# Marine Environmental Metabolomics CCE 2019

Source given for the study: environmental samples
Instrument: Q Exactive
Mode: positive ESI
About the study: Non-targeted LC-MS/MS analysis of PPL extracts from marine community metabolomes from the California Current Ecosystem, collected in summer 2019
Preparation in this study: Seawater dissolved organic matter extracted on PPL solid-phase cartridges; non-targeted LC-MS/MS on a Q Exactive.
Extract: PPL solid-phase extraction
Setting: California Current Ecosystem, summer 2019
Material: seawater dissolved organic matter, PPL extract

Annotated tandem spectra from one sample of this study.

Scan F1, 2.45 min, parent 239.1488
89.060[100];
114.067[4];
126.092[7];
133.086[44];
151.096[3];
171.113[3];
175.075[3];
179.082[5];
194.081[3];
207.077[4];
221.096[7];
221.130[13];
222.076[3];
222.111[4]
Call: Likely formula C10H22O6 ([M+H]+, ion C10H23O6+). Class: Organooxygen compounds.
Ranked candidates for C10H22O6 [M+H]+: pentaethylene glycol, OCCOCCOCCOCCOCCO: 30%; other: 70%
Peak formulas, by exact mass: 89.060 C4H9O2+

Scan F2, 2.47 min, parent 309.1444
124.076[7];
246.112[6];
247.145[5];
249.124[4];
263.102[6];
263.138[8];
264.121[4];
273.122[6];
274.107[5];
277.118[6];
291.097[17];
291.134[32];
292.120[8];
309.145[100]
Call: The ion is C15H21N2O5+.
Peak formulas, by exact mass: 124.076 C7H10NO+; 246.112 C14H16NO3+ (loss of CH5NO2); 247.145 C14H19N2O2+ (loss of CH2O3); 249.124 C13H17N2O3+ (loss of C2H4O2); 263.102 C13H15N2O4+ (loss of C2H6O); 291.134 C15H19N2O4+ (loss of H2O); 292.120 C15H18NO5+ (loss of NH3); 309.145 C15H21N2O5+ (precursor)

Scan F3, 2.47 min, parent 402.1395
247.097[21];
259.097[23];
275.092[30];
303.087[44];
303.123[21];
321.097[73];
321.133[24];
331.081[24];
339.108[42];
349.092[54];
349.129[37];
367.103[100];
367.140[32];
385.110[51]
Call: Likely formula C17H20O10 ([M+NH4]+, ion C17H24NO10+).
Peak formulas, by exact mass: 247.097 C14H15O4+; 259.097 C15H15O4+; 275.092 C15H15O5+; 303.087 C16H15O6+ (loss of CH9NO4); 321.097 C16H17O7+ (loss of CH7NO3); 331.081 C17H15O7+ (loss of H9NO3); 339.108 C16H19O8+ (loss of CH5NO2); 349.092 C17H17O8+ (loss of 2 H2O + NH3); 367.103 C17H19O9+ (loss of H2O + NH3)

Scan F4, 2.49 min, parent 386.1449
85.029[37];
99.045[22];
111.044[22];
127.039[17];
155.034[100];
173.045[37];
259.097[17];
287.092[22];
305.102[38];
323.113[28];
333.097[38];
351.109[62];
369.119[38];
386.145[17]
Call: The ion is C17H24NO9+.
Peak formulas, by exact mass: 85.029 C4H5O2+; 99.045 C5H7O2+; 111.044 C6H7O2+; 127.039 C6H7O3+; 155.034 C7H7O4+; 173.045 C7H9O5+; 259.097 C15H15O4+; 287.092 C16H15O5+ (loss of CH9NO4); 305.102 C16H17O6+ (loss of CH7NO3); 323.113 C16H19O7+ (loss of CH5NO2); 333.097 C17H17O7+ (loss of 2 H2O + NH3); 351.109 C17H19O8+ (loss of H2O + NH3); 369.119 C17H21O9+ (loss of NH3); 386.145 C17H24NO9+ (precursor)

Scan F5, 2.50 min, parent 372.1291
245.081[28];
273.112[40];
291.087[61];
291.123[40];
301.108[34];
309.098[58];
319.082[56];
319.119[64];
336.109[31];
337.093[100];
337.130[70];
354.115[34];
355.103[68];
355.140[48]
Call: The ion is C16H22NO9+.
Peak formulas, by exact mass: 245.081 C14H13O4+; 291.087 C15H15O6+ (loss of CH7NO3); 309.098 C15H17O7+ (loss of CH5NO2); 319.082 C16H15O7+ (loss of 2 H2O + NH3); 336.109 C16H18NO7+ (loss of 2 H2O); 337.093 C16H17O8+ (loss of H2O + NH3); 355.103 C16H19O9+ (loss of NH3)

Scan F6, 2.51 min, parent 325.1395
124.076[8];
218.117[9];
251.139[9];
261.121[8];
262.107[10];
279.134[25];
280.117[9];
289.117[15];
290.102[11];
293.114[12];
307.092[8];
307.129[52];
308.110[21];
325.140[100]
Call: The ion is C15H21N2O6+.
Peak formulas, by exact mass: 124.076 C7H10NO+; 218.117 C13H16NO2+; 251.139 C13H19N2O3+ (loss of C2H2O3); 279.134 C14H19N2O4+ (loss of CH2O2); 293.114 C14H17N2O5+ (loss of CH4O); 307.129 C15H19N2O5+ (loss of H2O); 325.140 C15H21N2O6+ (precursor)

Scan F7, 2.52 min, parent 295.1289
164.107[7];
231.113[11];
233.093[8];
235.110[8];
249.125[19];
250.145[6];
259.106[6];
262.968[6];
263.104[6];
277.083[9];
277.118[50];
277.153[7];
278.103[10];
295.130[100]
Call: The ion is C14H19N2O5+.
Peak formulas, by exact mass: 164.107 C10H14NO+; 231.113 C13H15N2O2+ (loss of CH2O2 + H2O); 233.093 C12H13N2O3+ (loss of C2H6O2); 249.125 C13H17N2O3+ (loss of CH2O2); 263.104 C13H15N2O4+ (loss of CH4O); 277.118 C14H17N2O4+ (loss of H2O); 278.103 C14H16NO5+ (loss of NH3); 295.130 C14H19N2O5+ (precursor)

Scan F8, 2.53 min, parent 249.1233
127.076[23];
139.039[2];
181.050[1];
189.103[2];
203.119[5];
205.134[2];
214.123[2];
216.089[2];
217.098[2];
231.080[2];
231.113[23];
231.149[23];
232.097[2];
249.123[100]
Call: The ion is C13H17N2O3+.
Ranked candidates: CC(NCCc1c[nH]c2ccc(O)cc12)C(=O)O as [M+H]+: 5%; jenamidine B, CC(=CC(C)O)C1=CC(=O)N2CCCC(=O)C2(O)N1 as [M+H-H2O]+: 4%; Cc1c(CO)c2c(n1C)C(=O)C=C(N(C)C)C2=O as [M+H]+: 3%; other: 88%
Peak formulas, by exact mass: 127.076 C7H11O2+; 139.039 C7H7O3+; 189.103 C11H13N2O+ (loss of C2H4O2); 203.119 C12H15N2O+ (loss of CH2O2); 205.134 C12H17N2O+ (loss of CO2); 217.098 C12H13N2O2+ (loss of CH4O); 231.113 C13H15N2O2+ (loss of H2O); 232.097 C13H14NO3+ (loss of NH3); 249.123 C13H17N2O3+ (precursor)

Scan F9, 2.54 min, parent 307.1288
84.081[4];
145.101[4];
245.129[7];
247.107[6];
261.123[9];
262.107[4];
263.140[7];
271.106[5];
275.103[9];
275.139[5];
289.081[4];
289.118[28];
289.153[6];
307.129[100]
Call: The ion is C15H19N2O5+.
Peak formulas, by exact mass: 84.081 C5H10N+; 245.129 C14H17N2O2+ (loss of CH2O3); 247.107 C13H15N2O3+ (loss of C2H4O2); 263.140 C14H19N2O3+ (loss of CO2); 275.103 C14H15N2O4+ (loss of CH4O); 289.118 C15H17N2O4+ (loss of H2O); 307.129 C15H19N2O5+ (precursor)

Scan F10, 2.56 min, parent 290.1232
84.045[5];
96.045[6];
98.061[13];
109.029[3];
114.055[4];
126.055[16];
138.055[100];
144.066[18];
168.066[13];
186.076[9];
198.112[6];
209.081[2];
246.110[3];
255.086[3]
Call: The ion is C12H20NO7+. Class: Organooxygen compounds.
Peak formulas, by exact mass: 84.045 C4H6NO+; 96.045 C5H6NO+; 98.061 C5H8NO+; 126.055 C6H8NO2+; 138.055 C7H8NO2+; 144.066 C6H10NO3+; 168.066 C8H10NO3+; 186.076 C8H12NO4+; 198.112 C10H16NO3+ (loss of C2H4O4)

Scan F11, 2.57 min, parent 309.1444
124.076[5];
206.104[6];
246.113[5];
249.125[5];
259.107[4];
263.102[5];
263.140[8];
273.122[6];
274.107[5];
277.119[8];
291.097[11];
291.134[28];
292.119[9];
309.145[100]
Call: The ion is C15H21N2O5+.
Peak formulas, by exact mass: 124.076 C7H10NO+; 206.104 C8H16NO5+; 246.113 C14H16NO3+ (loss of CH5NO2); 249.125 C13H17N2O3+ (loss of C2H4O2); 263.102 C13H15N2O4+ (loss of C2H6O); 263.140 C14H19N2O3+ (loss of CH2O2); 274.107 C15H16NO4+ (loss of H2O + NH3); 277.119 C14H17N2O4+ (loss of CH4O); 291.134 C15H19N2O4+ (loss of H2O); 292.119 C15H18NO5+ (loss of NH3); 309.145 C15H21N2O5+ (precursor)

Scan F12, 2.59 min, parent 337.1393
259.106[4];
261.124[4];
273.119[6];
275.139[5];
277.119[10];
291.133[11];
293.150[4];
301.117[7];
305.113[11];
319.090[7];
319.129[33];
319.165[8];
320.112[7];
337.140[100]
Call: The ion is C16H21N2O6+.
Peak formulas, by exact mass: 259.106 C11H17NO6+•; 261.124 C14H17N2O3+ (loss of C2H4O3); 275.139 C15H19N2O3+ (loss of CH2O3); 277.119 C14H17N2O4+ (loss of C2H4O2); 293.150 C15H21N2O4+ (loss of CO2); 305.113 C15H17N2O5+ (loss of CH4O); 319.129 C16H19N2O5+ (loss of H2O); 337.140 C16H21N2O6+ (precursor)

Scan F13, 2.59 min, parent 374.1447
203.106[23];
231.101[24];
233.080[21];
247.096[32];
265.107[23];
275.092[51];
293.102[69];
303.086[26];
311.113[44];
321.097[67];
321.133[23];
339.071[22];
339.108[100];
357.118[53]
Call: Likely formula C16H20O9 ([M+NH4]+, ion C16H24NO9+).
Peak formulas, by exact mass: 203.106 C13H15O2+; 231.101 C14H15O3+; 247.096 C14H15O4+; 265.107 C14H17O5+; 275.092 C15H15O5+ (loss of CH9NO4); 293.102 C15H17O6+ (loss of CH7NO3); 303.086 C16H15O6+ (loss of H9NO3); 311.113 C15H19O7+ (loss of CH5NO2); 321.097 C16H17O7+ (loss of 2 H2O + NH3); 339.108 C16H19O8+ (loss of H2O + NH3); 357.118 C16H21O9+ (loss of NH3)

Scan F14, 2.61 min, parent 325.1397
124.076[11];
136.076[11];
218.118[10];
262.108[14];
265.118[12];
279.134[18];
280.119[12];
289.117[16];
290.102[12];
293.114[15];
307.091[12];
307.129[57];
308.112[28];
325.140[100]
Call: The ion is C15H21N2O6+.
Peak formulas, by exact mass: 124.076 C7H10NO+; 136.076 C8H10NO+; 218.118 C13H16NO2+; 262.108 C14H16NO4+ (loss of CH5NO2); 265.118 C13H17N2O4+ (loss of C2H4O2); 279.134 C14H19N2O4+ (loss of CH2O2); 280.119 C14H18NO5+ (loss of CH3NO); 290.102 C15H16NO5+ (loss of H2O + NH3); 293.114 C14H17N2O5+ (loss of CH4O); 307.129 C15H19N2O5+ (loss of H2O); 325.140 C15H21N2O6+ (precursor)

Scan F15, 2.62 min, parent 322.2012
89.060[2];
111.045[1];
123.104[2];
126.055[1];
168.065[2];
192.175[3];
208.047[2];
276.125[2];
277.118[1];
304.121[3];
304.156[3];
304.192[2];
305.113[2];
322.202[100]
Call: The ion is C18H28NO4+.
Peak formulas, by exact mass: 111.045 C6H7O2+; 126.055 C6H8NO2+; 168.065 C8H10NO3+; 192.175 C13H22N+; 304.192 C18H26NO3+ (loss of H2O); 322.202 C18H28NO4+ (precursor)

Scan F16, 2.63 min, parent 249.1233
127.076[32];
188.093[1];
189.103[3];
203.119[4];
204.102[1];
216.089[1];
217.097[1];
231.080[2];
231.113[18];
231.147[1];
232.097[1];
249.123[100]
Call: The ion is C13H17N2O3+.
Peak formulas, by exact mass: 127.076 C7H11O2+; 189.103 C11H13N2O+ (loss of C2H4O2); 203.119 C12H15N2O+ (loss of CH2O2); 231.113 C13H15N2O2+ (loss of H2O); 249.123 C13H17N2O3+ (precursor)

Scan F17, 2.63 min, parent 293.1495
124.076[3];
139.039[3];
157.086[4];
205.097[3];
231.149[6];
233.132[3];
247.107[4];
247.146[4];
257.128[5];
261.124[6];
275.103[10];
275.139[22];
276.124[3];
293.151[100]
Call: The ion is C15H21N2O4+.
Peak formulas, by exact mass: 124.076 C7H10NO+; 139.039 C7H7O3+; 157.086 C8H13O3+; 205.097 C11H13N2O2+ (loss of C4H8O2); 231.149 C14H19N2O+ (loss of CH2O3); 261.124 C14H17N2O3+ (loss of CH4O); 275.139 C15H19N2O3+ (loss of H2O); 276.124 C15H18NO4+ (loss of NH3); 293.151 C15H21N2O4+ (precursor)

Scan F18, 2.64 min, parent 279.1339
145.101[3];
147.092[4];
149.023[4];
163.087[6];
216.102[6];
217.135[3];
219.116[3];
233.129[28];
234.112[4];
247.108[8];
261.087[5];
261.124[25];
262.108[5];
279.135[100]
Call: The ion is C14H19N2O4+.
Peak formulas, by exact mass: 147.092 C9H11N2+; 149.023 C8H5O3+; 163.087 C9H11N2O+; 216.102 C13H14NO2+ (loss of CH5NO2); 217.135 C13H17N2O+ (loss of CH2O3); 233.129 C13H17N2O2+ (loss of CH2O2); 234.112 C13H16NO3+ (loss of CH3NO); 247.108 C13H15N2O3+ (loss of CH4O); 261.124 C14H17N2O3+ (loss of H2O); 262.108 C14H16NO4+ (loss of NH3); 279.135 C14H19N2O4+ (precursor)

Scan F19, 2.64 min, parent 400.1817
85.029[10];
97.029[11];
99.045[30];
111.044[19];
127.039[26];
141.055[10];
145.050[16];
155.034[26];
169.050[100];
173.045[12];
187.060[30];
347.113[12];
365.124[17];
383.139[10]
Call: Likely formula C15H26O11 ([M+NH4]+, ion C15H30NO11+). Class: Organooxygen compounds.
Peak formulas, by exact mass: 85.029 C4H5O2+; 97.029 C5H5O2+; 99.045 C5H7O2+; 111.044 C6H7O2+; 127.039 C6H7O3+; 141.055 C7H9O3+; 145.050 C6H9O4+; 155.034 C7H7O4+; 169.050 C8H9O4+; 173.045 C7H9O5+; 187.060 C8H11O5+

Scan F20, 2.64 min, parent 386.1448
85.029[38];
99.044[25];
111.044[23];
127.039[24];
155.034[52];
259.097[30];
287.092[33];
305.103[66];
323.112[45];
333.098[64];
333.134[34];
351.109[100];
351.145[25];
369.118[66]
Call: The ion is C17H24NO9+.
Peak formulas, by exact mass: 85.029 C4H5O2+; 99.044 C5H7O2+; 111.044 C6H7O2+; 127.039 C6H7O3+; 155.034 C7H7O4+; 259.097 C15H15O4+; 287.092 C16H15O5+ (loss of CH9NO4); 305.103 C16H17O6+ (loss of CH7NO3); 323.112 C16H19O7+ (loss of CH5NO2); 333.098 C17H17O7+ (loss of 2 H2O + NH3); 351.109 C17H19O8+ (loss of H2O + NH3); 369.118 C17H21O9+ (loss of NH3)

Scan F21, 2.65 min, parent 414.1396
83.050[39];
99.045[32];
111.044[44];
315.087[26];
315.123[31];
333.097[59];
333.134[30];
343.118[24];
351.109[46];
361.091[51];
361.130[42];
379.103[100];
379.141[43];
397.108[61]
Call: Likely formula C18H20O10 ([M+NH4]+, ion C18H24NO10+).
Peak formulas, by exact mass: 83.050 C5H7O+; 99.045 C5H7O2+; 111.044 C6H7O2+; 315.087 C17H15O6+ (loss of CH9NO4); 333.097 C17H17O7+ (loss of CH7NO3); 351.109 C17H19O8+ (loss of CH5NO2); 361.091 C18H17O8+ (loss of 2 H2O + NH3); 379.103 C18H19O9+ (loss of H2O + NH3)

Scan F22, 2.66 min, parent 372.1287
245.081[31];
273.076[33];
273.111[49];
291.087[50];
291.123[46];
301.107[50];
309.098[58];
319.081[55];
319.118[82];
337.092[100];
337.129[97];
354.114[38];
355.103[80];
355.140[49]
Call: The ion is C16H22NO9+.
Peak formulas, by exact mass: 245.081 C14H13O4+; 273.076 C15H13O5+ (loss of CH9NO4); 291.087 C15H15O6+ (loss of CH7NO3); 309.098 C15H17O7+ (loss of CH5NO2); 319.081 C16H15O7+ (loss of 2 H2O + NH3); 337.092 C16H17O8+ (loss of H2O + NH3); 355.103 C16H19O9+ (loss of NH3)

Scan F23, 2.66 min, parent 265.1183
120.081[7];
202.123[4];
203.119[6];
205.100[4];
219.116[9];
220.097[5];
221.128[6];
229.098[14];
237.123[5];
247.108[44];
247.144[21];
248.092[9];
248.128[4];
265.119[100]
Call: The ion is C13H17N2O4+.
Peak formulas, by exact mass: 120.081 C8H10N+; 203.119 C12H15N2O+ (loss of CH2O3); 220.097 C12H14NO3+ (loss of CH3NO); 221.128 C12H17N2O2+ (loss of CO2); 229.098 C13H13N2O2+ (loss of 2 H2O); 237.123 C12H17N2O3+ (loss of CO); 247.108 C13H15N2O3+ (loss of H2O); 248.092 C13H14NO4+ (loss of NH3); 265.119 C13H17N2O4+ (precursor)

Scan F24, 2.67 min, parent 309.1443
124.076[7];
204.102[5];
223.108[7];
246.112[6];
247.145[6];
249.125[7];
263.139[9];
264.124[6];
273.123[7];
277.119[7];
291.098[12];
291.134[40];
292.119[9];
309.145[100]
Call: The ion is C15H21N2O5+.
Peak formulas, by exact mass: 124.076 C7H10NO+; 204.102 C12H14NO2+; 223.108 C11H15N2O3+ (loss of C4H6O2); 246.112 C14H16NO3+ (loss of CH5NO2); 247.145 C14H19N2O2+ (loss of CH2O3); 249.125 C13H17N2O3+ (loss of C2H4O2); 263.139 C14H19N2O3+ (loss of CH2O2); 264.124 C14H18NO4+ (loss of CH3NO); 277.119 C14H17N2O4+ (loss of CH4O); 291.134 C15H19N2O4+ (loss of H2O); 292.119 C15H18NO5+ (loss of NH3); 309.145 C15H21N2O5+ (precursor)

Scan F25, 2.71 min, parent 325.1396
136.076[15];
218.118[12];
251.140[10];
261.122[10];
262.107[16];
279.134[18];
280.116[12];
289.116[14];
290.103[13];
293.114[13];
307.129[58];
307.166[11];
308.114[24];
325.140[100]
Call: The ion is C15H21N2O6+.
Peak formulas, by exact mass: 136.076 C8H10NO+; 218.118 C13H16NO2+; 251.140 C13H19N2O3+ (loss of C2H2O3); 279.134 C14H19N2O4+ (loss of CH2O2); 290.103 C15H16NO5+ (loss of H2O + NH3); 293.114 C14H17N2O5+ (loss of CH4O); 307.129 C15H19N2O5+ (loss of H2O); 308.114 C15H18NO6+ (loss of NH3); 325.140 C15H21N2O6+ (precursor)

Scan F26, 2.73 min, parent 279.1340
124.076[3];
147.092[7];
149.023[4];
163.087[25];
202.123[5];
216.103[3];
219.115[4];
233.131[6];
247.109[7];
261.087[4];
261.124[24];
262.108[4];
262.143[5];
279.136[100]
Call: The ion is C14H19N2O4+.
Peak formulas, by exact mass: 124.076 C7H10NO+; 147.092 C9H11N2+; 149.023 C8H5O3+; 163.087 C9H11N2O+; 202.123 C13H16NO+ (loss of CH3NO3); 216.103 C13H14NO2+ (loss of CH5NO2); 247.109 C13H15N2O3+ (loss of CH4O); 261.124 C14H17N2O3+ (loss of H2O); 262.108 C14H16NO4+ (loss of NH3); 279.136 C14H19N2O4+ (precursor)

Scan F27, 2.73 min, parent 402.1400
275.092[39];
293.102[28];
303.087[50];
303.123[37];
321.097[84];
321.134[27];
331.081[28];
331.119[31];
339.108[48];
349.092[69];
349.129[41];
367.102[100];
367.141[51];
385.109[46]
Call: Likely formula C17H20O10 ([M+NH4]+, ion C17H24NO10+).
Peak formulas, by exact mass: 275.092 C15H15O5+; 293.102 C15H17O6+; 303.087 C16H15O6+ (loss of CH9NO4); 321.097 C16H17O7+ (loss of CH7NO3); 331.081 C17H15O7+ (loss of H9NO3); 339.108 C16H19O8+ (loss of CH5NO2); 349.092 C17H17O8+ (loss of 2 H2O + NH3); 367.102 C17H19O9+ (loss of H2O + NH3)

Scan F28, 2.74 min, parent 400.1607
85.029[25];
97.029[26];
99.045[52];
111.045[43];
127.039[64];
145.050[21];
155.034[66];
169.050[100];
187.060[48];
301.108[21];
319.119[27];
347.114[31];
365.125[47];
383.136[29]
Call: Likely formula C18H22O9 ([M+NH4]+, ion C18H26NO9+).
Peak formulas, by exact mass: 85.029 C4H5O2+; 97.029 C5H5O2+; 99.045 C5H7O2+; 111.045 C6H7O2+; 127.039 C6H7O3+; 145.050 C6H9O4+; 155.034 C7H7O4+; 169.050 C8H9O4+; 187.060 C8H11O5+; 301.108 C17H17O5+ (loss of CH9NO4); 319.119 C17H19O6+ (loss of CH7NO3); 347.114 C18H19O7+ (loss of 2 H2O + NH3); 365.125 C18H21O8+ (loss of H2O + NH3)

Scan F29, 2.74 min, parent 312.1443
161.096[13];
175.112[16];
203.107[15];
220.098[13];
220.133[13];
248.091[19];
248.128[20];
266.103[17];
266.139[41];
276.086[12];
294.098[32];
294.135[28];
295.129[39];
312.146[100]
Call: Likely formula C15H21NO6 ([M+H]+, ion C15H22NO6+).
Peak formulas, by exact mass: 161.096 C11H13O+; 175.112 C12H15O+; 203.107 C13H15O2+; 220.098 C12H14NO3+ (loss of C3H8O3); 248.128 C14H18NO3+ (loss of CH2O2 + H2O); 266.103 C13H16NO5+ (loss of C2H6O); 266.139 C14H20NO4+ (loss of CH2O2); 294.135 C15H20NO5+ (loss of H2O); 312.146 C15H22NO6+ (precursor)

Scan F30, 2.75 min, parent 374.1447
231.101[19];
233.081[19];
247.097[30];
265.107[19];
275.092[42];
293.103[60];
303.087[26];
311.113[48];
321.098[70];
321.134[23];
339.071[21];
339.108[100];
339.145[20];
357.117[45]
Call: Likely formula C16H20O9 ([M+NH4]+, ion C16H24NO9+).
Peak formulas, by exact mass: 233.081 C13H13O4+; 247.097 C14H15O4+; 265.107 C14H17O5+; 275.092 C15H15O5+ (loss of CH9NO4); 293.103 C15H17O6+ (loss of CH7NO3); 303.087 C16H15O6+ (loss of H9NO3); 311.113 C15H19O7+ (loss of CH5NO2); 321.098 C16H17O7+ (loss of 2 H2O + NH3); 339.108 C16H19O8+ (loss of H2O + NH3)

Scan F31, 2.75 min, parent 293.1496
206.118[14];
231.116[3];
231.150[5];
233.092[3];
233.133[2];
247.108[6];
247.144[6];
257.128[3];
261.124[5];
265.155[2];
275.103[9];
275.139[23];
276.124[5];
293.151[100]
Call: The ion is C15H21N2O4+.
Ranked candidates for C15H20N2O4 [M+H]+: Epiderstatin, CC1CC(C)C(O)=NC1=CC(=O)CC1CC(=O)N=C(O)C1: 6%; Bripiodionen, CC(C)C1OC(=C2C(=O)C(CC(N)=O)N=C2O)C=CC1C: 5%; other: 89%
Peak formulas, by exact mass: 206.118 C12H16NO2+ (loss of C3H5NO2); 231.150 C14H19N2O+ (loss of CH2O3); 233.092 C12H13N2O3+ (loss of C3H8O); 247.108 C13H15N2O3+ (loss of C2H6O); 247.144 C14H19N2O2+ (loss of CH2O2); 261.124 C14H17N2O3+ (loss of CH4O); 265.155 C14H21N2O3+ (loss of CO); 275.139 C15H19N2O3+ (loss of H2O); 276.124 C15H18NO4+ (loss of NH3); 293.151 C15H21N2O4+ (precursor)

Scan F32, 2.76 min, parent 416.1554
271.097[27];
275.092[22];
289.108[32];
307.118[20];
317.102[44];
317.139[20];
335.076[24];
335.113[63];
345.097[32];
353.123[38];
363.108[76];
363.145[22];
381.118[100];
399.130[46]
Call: Likely formula C18H22O10 ([M+NH4]+, ion C18H26NO10+).
Peak formulas, by exact mass: 271.097 C16H15O4+; 275.092 C15H15O5+; 289.108 C16H17O5+; 307.118 C16H19O6+; 317.102 C17H17O6+ (loss of CH9NO4); 335.076 C16H15O8+ (loss of C2H11NO2); 335.113 C17H19O7+ (loss of CH7NO3); 345.097 C18H17O7+ (loss of H9NO3); 353.123 C17H21O8+ (loss of CH5NO2); 363.108 C18H19O8+ (loss of 2 H2O + NH3); 381.118 C18H21O9+ (loss of H2O + NH3); 399.130 C18H23O10+ (loss of NH3)

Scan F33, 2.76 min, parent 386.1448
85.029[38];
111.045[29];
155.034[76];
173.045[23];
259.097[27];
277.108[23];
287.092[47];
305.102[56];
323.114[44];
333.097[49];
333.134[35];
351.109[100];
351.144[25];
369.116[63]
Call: Likely formula C17H20O9 ([M+NH4]+, ion C17H24NO9+).
Peak formulas, by exact mass: 85.029 C4H5O2+; 111.045 C6H7O2+; 155.034 C7H7O4+; 173.045 C7H9O5+; 259.097 C15H15O4+; 277.108 C15H17O5+; 287.092 C16H15O5+ (loss of CH9NO4); 305.102 C16H17O6+ (loss of CH7NO3); 323.114 C16H19O7+ (loss of CH5NO2); 333.097 C17H17O7+ (loss of 2 H2O + NH3); 351.109 C17H19O8+ (loss of H2O + NH3)
